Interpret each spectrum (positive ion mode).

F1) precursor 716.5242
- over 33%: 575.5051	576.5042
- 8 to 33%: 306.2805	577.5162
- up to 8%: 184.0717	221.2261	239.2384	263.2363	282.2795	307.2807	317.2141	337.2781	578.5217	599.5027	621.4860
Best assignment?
Level 3: PE 34:2 | C39H74NO8P | [M+H]+. tR 9.6 min.
Annotated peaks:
  621.4860 = C34H70O7P+ (C5H5NO lost)
  577.5162 = C37H69O4+ (C2H6NO4P lost)
  575.5051 = C37H67O4+ (C2H8NO4P lost)
  306.2805 = C20H36NO+
  282.2795 = C18H36NO+
  263.2363 = C18H31O+

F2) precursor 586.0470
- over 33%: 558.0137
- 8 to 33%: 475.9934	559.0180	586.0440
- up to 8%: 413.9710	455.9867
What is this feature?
Precursor ion composition C24H16BrF3N7O3+; no structure assigned. tR 10.8 min.
Annotated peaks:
  586.0440 = precursor
  558.0137 = C22H12BrF3N7O3+ (C2H4 lost)

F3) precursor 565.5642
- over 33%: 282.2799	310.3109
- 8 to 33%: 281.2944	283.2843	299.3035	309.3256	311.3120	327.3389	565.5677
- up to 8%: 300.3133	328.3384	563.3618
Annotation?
C36H73N2O2+; most likely C36H72N2O2 as [M+H]+. No structure assigned. Confidence 0.99. tR 13.1 min.
Annotated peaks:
  565.5677 = precursor
  310.3109 = C20H40NO+
  309.3256 = C20H41N2+
  282.2799 = C18H36NO+
  281.2944 = C18H37N2+
Ranked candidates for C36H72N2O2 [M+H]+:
  N-[2-(hexadecanoylamino)ethyl]octadecanamide, CCCCCCCCCCCCCCCCCC(=O)NCCNC(=O)CCCCCCCCCCCCCCC: 0.56
  none of these: 0.44

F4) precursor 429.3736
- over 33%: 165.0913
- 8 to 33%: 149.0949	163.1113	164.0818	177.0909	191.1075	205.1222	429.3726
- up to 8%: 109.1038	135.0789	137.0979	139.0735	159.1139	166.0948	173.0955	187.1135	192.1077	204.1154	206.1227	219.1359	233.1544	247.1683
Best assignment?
Ion formula C29H49O2+; adduct and structure open. Confidence 0.98. tR 13.2 min.
Annotated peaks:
  429.3726 = precursor
  247.1683 = C16H23O2+ (C13H26 lost)
  233.1544 = C15H21O2+ (C14H28 lost)
  205.1222 = C13H17O2+
  191.1075 = C12H15O2+
  177.0909 = C11H13O2+
  165.0913 = C10H13O2+
  163.1113 = C11H15O+
Ranked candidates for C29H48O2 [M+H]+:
  Cc1c(C)c2c(c(C)c1O)CCC(C)(C=CCC(C)CCCC(C)CCCC(C)C)O2: 0.26
  none of these: 0.74

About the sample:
Instrument: maXis
Sample: method: C18 RP-UHPLC, positive mode, maXis Impact; run type: blank
Title: GFOP - Food - Plate15 grain
Keywords: Global FoodOmics, GFOP, food, grain, metabolome, microbiome
Accession: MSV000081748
